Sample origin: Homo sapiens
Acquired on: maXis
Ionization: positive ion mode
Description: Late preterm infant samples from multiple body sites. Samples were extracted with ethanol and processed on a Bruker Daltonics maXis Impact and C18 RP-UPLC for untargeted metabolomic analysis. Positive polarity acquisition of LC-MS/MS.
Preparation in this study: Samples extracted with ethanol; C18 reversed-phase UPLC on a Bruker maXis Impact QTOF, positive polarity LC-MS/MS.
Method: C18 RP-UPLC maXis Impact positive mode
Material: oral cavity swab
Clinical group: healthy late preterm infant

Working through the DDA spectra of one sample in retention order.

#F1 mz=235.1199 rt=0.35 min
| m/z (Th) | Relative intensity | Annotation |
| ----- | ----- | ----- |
| 70.066 | 442 | C4H8N+ |
| 82.054 | 884 |  |
| 83.061 | 692 | C4H7N2+ |
| 86.098 | 2477 | C5H12N+ |
| 93.046 | 769 | C5H5N2+ |
| 110.072 | 10000 | C5H8N3+ |
| 111.075 | 471 |  |
| 121.041 | 508 | C6H5N2O+ |
| 128.107 | 327 |  |
| 132.104 | 526 |  |
| 152.073 | 291 |  |
| 154.075 | 536 |  |
| 162.103 | 1212 | C9H12N3+ |
| 166.062 | 351 |  |
| 188.128 | 402 |  |
| 207.125 | 636 | C10H15N4O+ |
| 217.109 | 621 | C11H13N4O+ |
| 235.119 | 4702 | C11H15N4O2+ precursor |
Call: Ion formula C11H15N4O2+; adduct and structure open. Estimated probability 1.00.

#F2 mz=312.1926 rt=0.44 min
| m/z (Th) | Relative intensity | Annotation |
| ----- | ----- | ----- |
| 70.067 | 2642 | C4H8N+ |
| 72.082 | 569 | C4H10N+ |
| 98.060 | 435 | C5H8NO+ |
| 105.034 | 1495 | C7H5O+ |
| 116.071 | 2695 | C5H10NO2+ |
| 136.076 | 213 |  |
| 149.060 | 4216 | C9H9O2+ |
| 169.134 | 928 | C9H17N2O+ |
| 197.129 | 411 | C10H17N2O2+ |
| 213.124 | 10000 | C10H17N2O3+ |
| 214.126 | 901 |  |
Call: Val-pro-pro, CC(C)C(N)C(=O)N1CCCC1C(=O)N1CCCC1C(=O)O or a close isomer (C15H25N3O4, [M+H]+). Estimated probability 0.96.
Structure candidates for C15H25N3O4 [M+H]+, most likely first: Val-pro-pro, CC(C)C(N)C(=O)N1CCCC1C(=O)N1CCCC1C(=O)O: 96% | not listed: 4%

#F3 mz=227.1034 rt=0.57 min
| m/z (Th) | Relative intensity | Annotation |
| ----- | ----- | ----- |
| 70.067 | 4980 | C4H8N+ |
| 84.045 | 8955 | C4H6NO+ |
| 95.049 | 825 | C6H7O+ |
| 105.035 | 3813 | C7H5O+ |
| 106.039 | 544 |  |
| 108.045 | 1121 | C6H6NO+ |
| 110.070 | 800 |  |
| 116.071 | 4180 | C5H10NO2+ |
| 120.080 | 1488 |  |
| 125.072 | 4336 | C6H9N2O+ |
| 134.095 | 861 |  |
| 144.082 | 820 |  |
| 149.061 | 4102 | C9H9O2+ |
| 153.104 | 783 | C8H13N2O+ |
| 162.092 | 903 |  |
| 181.099 | 10000 | C9H13N2O2+ |
| 182.100 | 1018 |  |
| 209.092 | 1802 | C10H13N2O3+ |
Call: Ion formula C10H15N2O4+; adduct and structure open. Class: Carboxylic acids and derivatives. May be an in-source fragment. Estimated probability 1.00.

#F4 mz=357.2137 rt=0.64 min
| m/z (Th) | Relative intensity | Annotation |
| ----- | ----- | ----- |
| 70.066 | 2406 | C4H8N+ |
| 84.046 | 1324 | C4H6NO+ |
| 84.080 | 915 | C5H10N+ |
| 85.029 | 915 | C4H5O2+ |
| 86.098 | 1140 | C5H12N+ |
| 105.034 | 2922 | C7H5O+ |
| 129.103 | 4580 | C6H13N2O+ |
| 130.051 | 2905 | C5H8NO3+ |
| 147.077 | 7104 | C5H11N2O3+ |
| 163.076 | 3774 | C10H11O2+ |
| 181.098 | 1890 | C9H13N2O2+ |
| 209.093 | 953 | C10H13N2O3+ |
| 215.139 | 1339 | C10H19N2O3+ |
| 227.103 | 1692 | C10H15N2O4+ |
| 240.136 | 1252 | C11H18N3O3+ |
| 244.130 | 10000 | C10H18N3O4+ |
| 245.134 | 1324 |  |
| 357.213 | 726 | C16H29N4O5+ precursor |
Call: C16H29N4O5+; most likely C16H28N4O5 as [M+H]+. No structure assigned. Estimated probability 0.92.
Structure candidates for C16H28N4O5 [M+H]+, most likely first: Leu-Pro-Gln, CC(C)CC(N)C(=O)N1CCCC1C(=O)NC(CCC(N)=O)C(=O)O: 18% | Ile-Pro-Gln, CCC(C)C(N)C(=O)N1CCCC1C(=O)NC(CCC(N)=O)C(=O)O: 15% | not listed: 67%

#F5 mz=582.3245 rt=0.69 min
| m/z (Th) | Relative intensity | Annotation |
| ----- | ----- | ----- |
| 84.083 | 649 | C5H10N+ |
| 116.072 | 637 | C5H10NO2+ |
| 129.103 | 10000 | C6H13N2O+ |
| 130.106 | 889 |  |
| 136.077 | 349 |  |
| 215.139 | 5371 | C10H19N2O3+ |
| 216.143 | 919 |  |
| 240.097 | 707 | C5H14N5O6+ |
| 240.134 | 1948 |  |
| 279.135 | 1245 |  |
| 337.108 | 369 |  |
| 343.236 | 850 | C16H31N4O4+ |
| 351.168 | 1010 |  |
| 365.106 | 990 |  |
| 368.193 | 1135 |  |
| 465.247 | 1122 |  |
| 564.313 | 423 | C26H42N7O7+ |
| 582.325 | 7041 | C26H44N7O8+ precursor |
Call: C26H44N7O8+; most likely C26H43N7O8 as [M+H]+. No structure assigned. Estimated probability 0.96.

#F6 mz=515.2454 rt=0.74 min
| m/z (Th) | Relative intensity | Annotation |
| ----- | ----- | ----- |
| 70.066 | 1318 | C4H8N+ |
| 116.070 | 638 |  |
| 127.087 | 1224 | C6H11N2O+ |
| 136.075 | 501 |  |
| 141.102 | 519 | C7H13N2O+ |
| 148.062 | 695 |  |
| 155.083 | 2052 | C7H11N2O2+ |
| 169.100 | 539 | C8H13N2O2+ |
| 186.125 | 3540 | C8H16N3O2+ |
| 187.126 | 628 |  |
| 205.083 | 1135 |  |
| 214.119 | 668 | C9H16N3O3+ |
| 279.040 | 345 |  |
| 279.135 | 997 |  |
| 284.125 | 773 | C12H18N3O5+ |
| 302.136 | 10000 |  |
| 303.138 | 1401 |  |
| 337.105 | 1617 | C15H17N2O7+ |
Call: C21H35N6O9+; most likely C21H34N6O9 as [M+H]+. No structure assigned. Estimated probability 0.97.
Structure candidates for C21H34N6O9 [M+H]+, most likely first: CC(C)C(NC(=O)C(N)CC(N)=O)C(=O)N1CCCC1C(=O)NCC(=O)NC(CCC(=O)O)C(=O)O (in silico): 21% | not listed: 79%

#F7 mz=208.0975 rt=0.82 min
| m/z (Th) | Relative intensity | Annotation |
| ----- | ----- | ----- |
| 77.042 | 518 |  |
| 95.050 | 1061 | C6H7O+ |
| 103.056 | 644 | C8H7+ |
| 105.035 | 10000 | C7H5O+ |
| 105.071 | 3503 | C8H9+ |
| 119.073 | 644 |  |
| 134.098 | 783 | C9H12N+ |
| 144.082 | 1231 | C10H10N+ |
| 149.060 | 3940 | C9H9O2+ |
Call: Ion formula C11H14NO3+; adduct and structure open. Estimated probability 0.99.
Structure candidates for C11H13NO3 [M+H]+, most likely first: 4-benzamidobutanoic acid, O=C(O)CCCNC(=O)c1ccccc1: 11% | not listed: 89%

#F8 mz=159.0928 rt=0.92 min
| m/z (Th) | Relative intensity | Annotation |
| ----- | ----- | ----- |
| 90.049 | 657 |  |
| 91.055 | 522 | C7H7+ |
| 103.057 | 416 |  |
| 105.070 | 1625 | C8H9+ |
| 115.055 | 5752 | C9H7+ |
| 116.052 | 1558 |  |
| 117.059 | 10000 |  |
| 118.063 | 788 |  |
| 130.066 | 7754 | C9H8N+ |
| 131.071 | 1465 |  |
| 132.046 | 657 |  |
| 132.082 | 6880 | C9H10N+ |
| 140.050 | 745 |  |
| 142.065 | 2554 | C10H8N+ |
| 143.074 | 1823 |  |
| 144.074 | 445 |  |
| 146.054 | 377 |  |
| 159.092 | 2108 | C10H11N2+ precursor |
Call: C10H11N2+; most likely C10H10N2 as [M+H]+. No structure assigned. Estimated probability 0.94.
Structure candidates for C10H10N2 [M+H]+, most likely first: 1,2,3,4-tetrahydropyrrolo[2,3-b]indole, c1ccc2c3c([nH]c2c1)NCC3: 39% | 3-(aziridin-2-yl)-1H-indole, c1ccc2c(C3CN3)c[nH]c2c1: 10% | 2-(1H-indol-3-yl)ethanimine, N=CCc1c[nH]c2ccccc12: 6% | not listed: 45%

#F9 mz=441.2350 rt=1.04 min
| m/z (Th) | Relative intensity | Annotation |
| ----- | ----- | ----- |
| 70.067 | 2466 | C4H8N+ |
| 86.098 | 1215 | C5H12N+ |
| 116.072 | 4395 | C5H10NO2+ |
| 147.077 | 2800 | C5H11N2O3+ |
| 169.134 | 10000 | C9H17N2O+ |
| 170.139 | 1136 |  |
| 173.130 | 988 | C8H17N2O2+ |
| 197.130 | 4961 | C10H17N2O2+ |
| 201.126 | 986 | C9H17N2O3+ |
| 204.044 | 858 |  |
| 213.124 | 1191 | C10H17N2O3+ |
| 227.104 | 7217 | C10H15N2O4+ |
| 229.120 | 1041 | C10H17N2O4+ |
| 229.155 | 3176 | C11H21N2O3+ |
| 230.115 | 1211 | C9H16N3O4+ |
| 233.079 | 1049 | C8H13N2O6+ |
| 244.130 | 6240 | C10H18N3O4+ |
| 326.173 | 2964 | C15H24N3O5+ |
Call: C20H33N4O7+; most likely C20H32N4O7 as [M+H]+. No structure assigned. Estimated probability 0.98.
Structure candidates for C20H32N4O7 [M+H]+, most likely first: CC(C)C(NC(=O)C1CCCN1)C(=O)NC(CCC(=O)O)C(=O)N1CCCC1C(=O)O (in silico): 14% | not listed: 86%

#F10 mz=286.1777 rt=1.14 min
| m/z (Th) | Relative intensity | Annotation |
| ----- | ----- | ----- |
| 70.066 | 9673 | C4H8N+ |
| 72.080 | 542 | C4H10N+ |
| 86.100 | 427 |  |
| 98.977 | 402 |  |
| 109.076 | 517 |  |
| 116.070 | 874 |  |
| 126.058 | 417 |  |
| 127.087 | 10000 | C6H11N2O+ |
| 128.073 | 658 |  |
| 128.090 | 653 |  |
| 154.081 | 492 |  |
| 155.083 | 2255 | C7H11N2O2+ |
| 165.022 | 392 |  |
| 173.091 | 804 | C7H13N2O3+ |
| 223.145 | 527 |  |
| 229.157 | 7930 | C11H21N2O3+ |
| 230.159 | 1215 |  |
| 269.148 | 407 |  |
Call: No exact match. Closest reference: diprotin A, CCC(C)C(N)C(=O)N1CCCC1C(=O)NC(C(=O)O)C(C)CC ([M+H]+ 342.2387), shifted by -56.0626 (-C4H8). Formula C13H23N3O4, [M+H]+. The formula is firmer than the structure.

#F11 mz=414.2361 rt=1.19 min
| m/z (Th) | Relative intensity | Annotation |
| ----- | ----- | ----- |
| 70.066 | 1609 | C4H8N+ |
| 86.097 | 1094 | C5H12N+ |
| 115.088 | 216 |  |
| 116.071 | 479 | C5H10NO2+ |
| 130.051 | 1923 | C5H8NO3+ |
| 143.119 | 2180 | C7H15N2O+ |
| 144.122 | 228 |  |
| 147.078 | 6084 | C5H11N2O3+ |
| 148.081 | 298 |  |
| 157.133 | 358 |  |
| 171.115 | 312 |  |
| 196.061 | 411 |  |
| 213.089 | 261 |  |
| 227.104 | 1122 | C10H15N2O4+ |
| 228.109 | 221 |  |
| 229.156 | 379 |  |
| 244.131 | 10000 | C10H18N3O4+ |
| 245.133 | 1171 |  |
Call: C18H32N5O6+; most likely C18H31N5O6 as [M+H]+. No structure assigned. Class: Polypeptides. Estimated probability 0.98.
Structure candidates for C18H31N5O6 [M+H]+, most likely first: CCC(C)C(NC(=O)CN)C(=O)N1CCCC1C(=O)NC(CCC(N)=O)C(=O)O (in silico): 11% | CC(C)CC(NC(=O)CN)C(=O)N1CCCC1C(=O)NC(CCC(N)=O)C(=O)O (in silico): 5% | not listed: 84%

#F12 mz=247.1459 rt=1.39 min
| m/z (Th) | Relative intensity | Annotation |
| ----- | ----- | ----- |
| 105.035 | 559 | C7H5O+ |
| 115.056 | 553 | C9H7+ |
| 118.065 | 3081 | C8H8N+ |
| 130.070 | 620 |  |
| 142.068 | 462 | C10H8N+ |
| 143.074 | 1488 |  |
| 144.081 | 3250 | C10H10N+ |
| 146.061 | 10000 | C9H8NO+ |
| 147.066 | 905 |  |
| 170.061 | 1592 | C11H8NO+ |
| 188.071 | 5166 | C11H10NO2+ |
| 189.072 | 486 |  |
| 191.025 | 559 |  |
| 215.026 | 462 |  |
Call: Ion formula C14H19N2O2+; adduct and structure open. Estimated probability 1.00.

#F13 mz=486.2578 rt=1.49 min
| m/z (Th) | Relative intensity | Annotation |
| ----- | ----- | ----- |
| 70.068 | 916 |  |
| 84.045 | 558 | C4H6NO+ |
| 102.056 | 1705 | C4H8NO2+ |
| 120.081 | 753 | C8H10N+ |
| 129.067 | 3677 | C5H9N2O2+ |
| 130.049 | 345 |  |
| 147.077 | 1884 | C5H11N2O3+ |
| 195.079 | 700 | C9H11N2O3+ |
| 217.136 | 1093 | C13H17N2O+ |
| 223.094 | 390 |  |
| 229.156 | 10000 | C11H21N2O3+ |
| 230.160 | 1813 |  |
| 240.100 | 995 | C10H14N3O4+ |
| 244.130 | 1741 | C10H18N3O4+ |
| 245.130 | 590 | C14H17N2O2+ |
| 258.110 | 795 | C10H16N3O5+ |
| 339.205 | 430 |  |
| 341.183 | 1558 | C15H25N4O5+ |
Call: C21H36N5O8+; most likely C21H35N5O8 as [M+H]+. No structure assigned. Estimated probability 0.99.

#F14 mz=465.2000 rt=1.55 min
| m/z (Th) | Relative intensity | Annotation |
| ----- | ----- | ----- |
| 116.071 | 2406 | C5H10NO2+ |
| 119.050 | 204 |  |
| 136.077 | 10000 | C8H10NO+ |
| 137.081 | 675 |  |
| 139.041 | 280 |  |
| 141.066 | 254 |  |
| 143.021 | 230 |  |
| 148.062 | 206 |  |
| 155.084 | 213 |  |
| 159.078 | 2311 | C6H11N2O3+ |
| 187.072 | 479 | C7H11N2O4+ |
| 223.090 | 273 |  |
| 225.108 | 419 | C7H17N2O6+ |
| 261.117 | 568 |  |
| 262.109 | 208 |  |
| 267.160 | 328 |  |
| 279.136 | 441 | C14H19N2O4+ |
Call: C21H29N4O8+; most likely C21H28N4O8 as [M+H]+. No structure assigned. Estimated probability 0.99.

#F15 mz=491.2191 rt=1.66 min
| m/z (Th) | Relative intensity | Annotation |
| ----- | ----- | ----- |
| 70.068 | 1217 |  |
| 101.024 | 525 | C4H5O3+ |
| 120.082 | 756 | C8H10N+ |
| 139.042 | 576 |  |
| 154.050 | 833 | C7H8NO3+ |
| 171.078 | 2156 | C7H11N2O3+ |
| 182.046 | 6763 | C8H8NO4+ |
| 183.049 | 562 |  |
| 183.149 | 723 | C10H19N2O+ |
| 199.073 | 568 | C8H11N2O4+ |
| 217.133 | 618 |  |
| 229.156 | 10000 | C11H21N2O3+ |
| 230.161 | 1416 |  |
| 244.131 | 1935 | C10H18N3O4+ |
| 245.134 | 847 |  |
| 246.046 | 707 | C9H12NO5S+ |
| 263.072 | 1135 |  |
| 341.187 | 988 |  |
Call: C20H35N4O8S+; most likely C20H34N4O8S as [M+H]+. No structure assigned. Class: Polypeptides. Estimated probability 0.98.

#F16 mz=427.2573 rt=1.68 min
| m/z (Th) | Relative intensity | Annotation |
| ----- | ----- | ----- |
| 70.066 | 2820 | C4H8N+ |
| 86.099 | 1115 |  |
| 98.061 | 1227 | C5H8NO+ |
| 114.092 | 533 | C6H12NO+ |
| 126.055 | 1262 | C6H8NO2+ |
| 139.041 | 1239 | C7H7O3+ |
| 144.083 | 692 | C10H10N+ |
| 183.151 | 3267 | C10H19N2O+ |
| 195.116 | 628 | C10H15N2O2+ |
| 199.109 | 605 | C9H15N2O3+ |
| 211.146 | 1847 | C11H19N2O2+ |
| 212.148 | 536 |  |
| 217.120 | 10000 | C9H17N2O4+ |
| 218.124 | 1031 |  |
| 223.097 | 1035 | C12H15O4+ |
| 225.110 | 1207 | C7H17N2O6+ |
| 314.173 | 7466 | C14H24N3O5+ |
| 315.174 | 1135 |  |
Call: C20H35N4O6+; most likely C20H34N4O6 as [M+H]+. No structure assigned. Class: Polypeptides. Estimated probability 0.94.
Structure candidates for C20H34N4O6 [M+H]+, most likely first: CCC(C)C(N)C(=O)N1CCCC1C(=O)N1CCCC1C(=O)NC(C(=O)O)C(C)O (in silico): 12% | CC(C)CC(N)C(=O)N1CCCC1C(=O)N1CCCC1C(=O)NC(C(=O)O)C(C)O (in silico): 6% | not listed: 82%

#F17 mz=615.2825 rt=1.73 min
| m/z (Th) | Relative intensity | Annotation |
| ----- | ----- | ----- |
| 70.067 | 409 | C4H8N+ |
| 129.103 | 1188 | C6H13N2O+ |
| 150.060 | 1081 | C5H12NO2S+ |
| 181.099 | 358 |  |
| 209.094 | 732 | C10H13N2O3+ |
| 222.126 | 550 | C11H16N3O2+ |
| 240.135 | 1703 | C11H18N3O3+ |
| 247.113 | 10000 |  |
| 248.115 | 1054 |  |
| 249.110 | 475 |  |
| 286.141 | 437 |  |
| 351.168 | 1121 |  |
| 358.147 | 384 |  |
| 369.180 | 1693 |  |
| 370.182 | 342 |  |
| 376.155 | 296 |  |
| 466.234 | 317 |  |
| 615.284 | 2910 | C26H43N6O9S+ precursor |
Call: C26H43N6O9S+; most likely C26H42N6O9S as [M+H]+. No structure assigned. Estimated probability 0.94.
Structure candidates for C26H42N6O9S [M+H]+, most likely first: CSCCC(NC(=O)C1CCCN1C(=O)C(CCC(=O)O)NC(=O)C(CCCCN)NC(=O)C1CCC(=O)N1)C(=O)O (in silico): 23% | not listed: 77%

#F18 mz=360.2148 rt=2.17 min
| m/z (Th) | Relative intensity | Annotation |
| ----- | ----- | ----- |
| 72.084 | 590 |  |
| 84.045 | 1953 | C4H6NO+ |
| 86.098 | 4653 | C5H12N+ |
| 102.056 | 2411 | C4H8NO2+ |
| 105.035 | 8911 | C7H5O+ |
| 106.039 | 485 |  |
| 118.087 | 870 | C5H12NO2+ |
| 129.067 | 2576 | C5H9N2O2+ |
| 159.116 | 602 |  |
| 163.078 | 10000 | C10H11O2+ |
| 164.081 | 1288 |  |
| 170.120 | 1248 | C9H16NO2+ |
| 187.112 | 509 |  |
| 197.129 | 4934 | C10H17N2O2+ |
| 198.135 | 457 |  |
| 215.140 | 9155 | C10H19N2O3+ |
| 216.145 | 858 |  |
| 231.171 | 654 | C11H23N2O3+ |
Call: C16H30N3O6+; most likely C16H29N3O6 as [M+H]+. No structure assigned. Estimated probability 0.92.
Structure candidates for C16H29N3O6 [M+H]+, most likely first: Glu-Ile-Val, CCC(C)C(NC(=O)C(N)CCC(=O)O)C(=O)NC(C(=O)O)C(C)C: 11% | Glu-Leu-Val, CC(C)CC(NC(=O)C(N)CCC(=O)O)C(=O)NC(C(=O)O)C(C)C: 8% | not listed: 81%

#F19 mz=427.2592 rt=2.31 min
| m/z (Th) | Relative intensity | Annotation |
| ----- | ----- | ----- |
| 70.067 | 2047 | C4H8N+ |
| 74.061 | 308 |  |
| 86.098 | 480 | C5H12N+ |
| 114.093 | 305 |  |
| 116.072 | 2957 | C5H10NO2+ |
| 183.151 | 10000 | C10H19N2O+ |
| 184.154 | 1008 |  |
| 187.145 | 294 |  |
| 199.110 | 482 | C9H15N2O3+ |
| 211.146 | 3650 | C11H19N2O2+ |
| 215.141 | 2147 | C10H19N2O3+ |
| 217.120 | 3706 | C9H17N2O4+ |
| 218.124 | 462 |  |
| 227.106 | 475 |  |
| 233.082 | 471 |  |
| 268.168 | 483 | C13H22N3O3+ |
| 312.195 | 2015 | C15H26N3O4+ |
| 313.200 | 551 |  |
Call: C20H35N4O6+; most likely C20H34N4O6 as [M+H]+. No structure assigned. Estimated probability 0.99.

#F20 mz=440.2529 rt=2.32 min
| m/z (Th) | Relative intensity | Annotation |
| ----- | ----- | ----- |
| 86.098 | 1127 | C5H12N+ |
| 116.071 | 1963 | C5H10NO2+ |
| 167.084 | 2413 | C8H11N2O2+ |
| 183.151 | 1318 | C10H19N2O+ |
| 184.110 | 2839 | C8H14N3O2+ |
| 195.078 | 1805 | C9H11N2O3+ |
| 196.062 | 3870 |  |
| 211.147 | 2061 | C11H19N2O2+ |
| 212.105 | 10000 | C9H14N3O3+ |
| 213.089 | 3884 | C9H13N2O4+ |
| 213.124 | 3206 | C10H17N2O3+ |
| 230.117 | 2864 |  |
| 233.082 | 1857 |  |
| 251.127 | 1819 | C9H19N2O6+ |
| 310.139 | 1365 | C14H20N3O5+ |
| 325.189 | 1118 | C15H25N4O4+ |
| 327.170 | 5444 |  |
| 440.255 | 2120 | C20H34N5O6+ precursor |
Call: C20H34N5O6+; most likely C20H33N5O6 as [M+H]+. No structure assigned. Estimated probability 0.96.
Structure candidates for C20H33N5O6 [M+H]+, most likely first: CCC(C)C(N)C(=O)N1CCCC1C(=O)NC(CC(N)=O)C(=O)N1CCCC1C(=O)O (in silico): 6% | CC(C)CC(N)C(=O)N1CCCC1C(=O)NC(CC(N)=O)C(=O)N1CCCC1C(=O)O (in silico): 6% | not listed: 88%

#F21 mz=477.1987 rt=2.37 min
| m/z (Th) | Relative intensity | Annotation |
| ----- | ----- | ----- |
| 70.067 | 587 | C4H8N+ |
| 116.072 | 628 | C5H10NO2+ |
| 138.055 | 825 |  |
| 185.082 | 1069 |  |
| 197.084 | 550 |  |
| 215.141 | 3030 |  |
| 235.073 | 854 |  |
| 237.124 | 3933 |  |
| 238.128 | 662 |  |
| 251.097 | 656 |  |
| 263.068 | 1318 |  |
| 263.091 | 1026 |  |
| 263.143 | 853 |  |
| 281.076 | 1155 |  |
| 378.131 | 5615 |  |
| 379.133 | 973 |  |
| 412.109 | 617 |  |
| 477.199 | 10000 | C20H30N4NaO8+ precursor |
Call: C20H30N4NaO8+; most likely C20H30N4O8 as [M+Na]+. No structure assigned. Estimated probability 0.92.
Structure candidates for C20H30N4O8 [M+Na]+, most likely first: CC(C)C(NC(=O)C1CCCN1C(=O)C(CCC(=O)O)NC(=O)C1CCC(=O)N1)C(=O)O (in silico): 23% | not listed: 77%

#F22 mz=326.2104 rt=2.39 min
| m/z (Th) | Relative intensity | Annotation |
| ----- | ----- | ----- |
| 70.067 | 5405 | C4H8N+ |
| 86.098 | 1186 | C5H12N+ |
| 116.072 | 5454 | C5H10NO2+ |
| 117.076 | 295 |  |
| 183.151 | 10000 | C10H19N2O+ |
| 184.153 | 1120 |  |
| 185.166 | 453 | C10H21N2O+ |
| 211.146 | 1035 | C11H19N2O2+ |
| 229.156 | 1460 | C11H21N2O3+ |
Call: C16H28N3O4+; most likely C16H27N3O4 as [M+H]+. No structure assigned. Estimated probability 0.98.
Structure candidates for C16H27N3O4 [M+H]+, most likely first: Pro-Leu-Pro, CC(C)CC(NC(=O)C1CCCN1)C(=O)N1CCCC1C(=O)O: 21% | Pro-Ile-Pro, CCC(C)C(NC(=O)C1CCCN1)C(=O)N1CCCC1C(=O)O: 18% | not listed: 61%

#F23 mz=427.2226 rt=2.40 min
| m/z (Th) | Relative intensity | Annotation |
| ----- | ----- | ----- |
| 70.067 | 1637 | C4H8N+ |
| 74.063 | 251 |  |
| 84.046 | 213 |  |
| 116.074 | 216 |  |
| 139.086 | 233 |  |
| 140.072 | 1516 | C7H10NO2+ |
| 167.085 | 444 | C13H11+ |
| 169.136 | 836 | C9H17N2O+ |
| 183.151 | 764 | C10H19N2O+ |
| 185.093 | 754 | C8H13N2O3+ |
| 195.080 | 224 |  |
| 211.147 | 269 |  |
| 213.090 | 249 |  |
| 215.141 | 10000 | C10H19N2O3+ |
| 216.144 | 1240 |  |
| 217.122 | 227 |  |
| 264.135 | 441 | C13H18N3O3+ |
| 292.135 | 229 |  |
Call: C19H31N4O7+; most likely C19H30N4O7 as [M+H]+. No structure assigned. Estimated probability 0.98.

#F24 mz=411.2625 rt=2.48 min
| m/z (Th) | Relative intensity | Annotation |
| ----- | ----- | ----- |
| 70.065 | 1320 | C4H8N+ |
| 72.083 | 492 |  |
| 98.061 | 1080 | C5H8NO+ |
| 105.033 | 509 |  |
| 126.055 | 1219 | C6H8NO2+ |
| 149.059 | 610 |  |
| 157.103 | 565 | C12H13+ |
| 169.135 | 3440 | C9H17N2O+ |
| 170.138 | 559 |  |
| 195.117 | 766 | C15H15+ |
| 197.130 | 1885 | C10H17N2O2+ |
| 215.141 | 10000 | C10H19N2O3+ |
| 216.143 | 1029 |  |
| 229.156 | 498 | C11H21N2O3+ |
| 237.030 | 1018 |  |
| 294.181 | 531 | C15H24N3O3+ |
| 312.193 | 6494 | C15H26N3O4+ |
| 313.199 | 610 |  |
Call: C20H35N4O5+; most likely C20H34N4O5 as [M+H]+. No structure assigned. Class: Polypeptides. Estimated probability 0.99.
Structure candidates for C20H34N4O5 [M+H]+, most likely first: CC(C)C(N)C(=O)N1CCCC1C(=O)N1CCCC1C(=O)NC(C(=O)O)C(C)C (in silico): 22% | not listed: 78%

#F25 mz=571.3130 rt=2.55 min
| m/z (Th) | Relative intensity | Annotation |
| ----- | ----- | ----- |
| 70.067 | 620 | C4H8N+ |
| 86.098 | 212 |  |
| 133.062 | 568 | C4H9N2O3+ |
| 197.131 | 491 | C10H17N2O2+ |
| 213.089 | 1036 |  |
| 215.141 | 4133 | C10H19N2O3+ |
| 216.144 | 479 |  |
| 225.126 | 322 |  |
| 230.116 | 10000 | C9H16N3O4+ |
| 231.119 | 1125 |  |
| 243.136 | 2267 |  |
| 244.140 | 322 |  |
| 329.185 | 580 |  |
Call: C25H43N6O9+; most likely C25H42N6O9 as [M+H]+. No structure assigned. Estimated probability 0.99.
Structure candidates for C25H42N6O9 [M+H]+, most likely first: CCC(C)C(NC(=O)C(N)CCC(=O)O)C(=O)NC(C(=O)N1CCCC1C(=O)NC(CC(N)=O)C(=O)O)C(C)C: 49% | not listed: 51%

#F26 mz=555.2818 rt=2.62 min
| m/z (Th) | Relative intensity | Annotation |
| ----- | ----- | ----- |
| 70.067 | 784 | C4H8N+ |
| 116.073 | 562 | C5H10NO2+ |
| 167.083 | 1169 | C8H11N2O2+ |
| 184.110 | 2194 | C8H14N3O2+ |
| 195.079 | 440 | C9H11N2O3+ |
| 196.063 | 876 |  |
| 201.125 | 2250 | C9H17N2O3+ |
| 203.105 | 767 |  |
| 212.105 | 10000 | C9H14N3O3+ |
| 213.090 | 2104 |  |
| 217.121 | 1995 |  |
| 229.121 | 363 |  |
| 230.116 | 1544 | C9H16N3O4+ |
| 231.100 | 990 |  |
| 279.094 | 881 |  |
| 310.143 | 1392 | C14H20N3O5+ |
| 327.170 | 6602 |  |
| 328.172 | 1254 |  |
Call: C24H39N6O9+; most likely C24H38N6O9 as [M+H]+. No structure assigned. Estimated probability 0.97.
Structure candidates for C24H38N6O9 [M+H]+, most likely first: CCC(C)C(NC(=O)C(N)CC(=O)O)C(=O)N1CCCC1C(=O)NC(CC(N)=O)C(=O)N1CCCC1C(=O)O (in silico): 7% | CC(C)CC(NC(=O)C(N)CC(=O)O)C(=O)N1CCCC1C(=O)NC(CC(N)=O)C(=O)N1CCCC1C(=O)O (in silico): 3% | not listed: 90%

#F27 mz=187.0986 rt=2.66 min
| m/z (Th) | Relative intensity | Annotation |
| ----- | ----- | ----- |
| 67.056 | 525 | C5H7+ |
| 79.055 | 2404 | C6H7+ |
| 81.072 | 3364 | C6H9+ |
| 82.077 | 404 |  |
| 91.056 | 990 | C7H7+ |
| 93.072 | 1262 | C7H9+ |
| 95.051 | 1318 |  |
| 95.088 | 10000 | C7H11+ |
| 96.090 | 641 |  |
| 105.046 | 1076 |  |
| 105.071 | 3057 | C8H9+ |
| 123.082 | 7173 | C8H11O+ |
| 124.087 | 576 |  |
| 133.070 | 429 |  |
| 136.956 | 404 |  |
Call: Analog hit: Azelaic acid | O=C(O)CCCCCCCC(=O)O | [M+H]+ | delta -2.0157 | -H2. Formula C9H14O4, [M+H]+. Probably two fewer hydrogens (one more ring or double bond); the site is not known. Treat the relationship as a lead only.

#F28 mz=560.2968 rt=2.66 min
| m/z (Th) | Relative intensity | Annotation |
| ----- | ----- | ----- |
| 70.067 | 638 |  |
| 86.098 | 615 | C5H12N+ |
| 116.071 | 550 | C5H10NO2+ |
| 203.104 | 3777 | C8H15N2O4+ |
| 204.108 | 407 |  |
| 212.107 | 494 | C14H14NO+ |
| 217.121 | 10000 | C9H17N2O4+ |
| 218.124 | 1293 |  |
| 231.101 | 5146 | C9H15N2O5+ |
| 232.105 | 544 |  |
| 263.142 | 459 | C14H19N2O3+ |
| 279.096 | 415 |  |
| 281.139 | 1136 |  |
| 283.154 | 2666 |  |
| 301.074 | 362 |  |
| 330.203 | 638 |  |
| 337.107 | 391 |  |
| 344.185 | 419 | C15H26N3O6+ |
Call: C24H42N5O10+; most likely C24H41N5O10 as [M+H]+. No structure assigned. Class: Polypeptides. Estimated probability 0.95.
Structure candidates for C24H41N5O10 [M+H]+, most likely first: CCC(C)C(NC(=O)C(CCC(=O)O)NC(=O)C(N)C(C)O)C(=O)N1CCCC1C(=O)NC(C(=O)O)C(C)O (in silico): 12% | CC(C)CC(NC(=O)C(CCC(=O)O)NC(=O)C(N)C(C)O)C(=O)N1CCCC1C(=O)NC(C(=O)O)C(C)O (in silico): 7% | not listed: 81%

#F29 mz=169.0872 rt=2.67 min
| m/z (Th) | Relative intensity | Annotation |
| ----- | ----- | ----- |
| 79.056 | 2338 | C6H7+ |
| 84.961 | 3194 |  |
| 95.087 | 7011 | C7H11+ |
| 115.056 | 10000 | C9H7+ |
| 123.081 | 3298 | C8H11O+ |
| 140.053 | 2129 |  |
| 141.057 | 2233 | C7H9O3+ |
| 142.069 | 2570 |  |
Call: Ion formula C9H13O3+; adduct and structure open. This ion alone may not settle the call. Estimated probability 0.96.
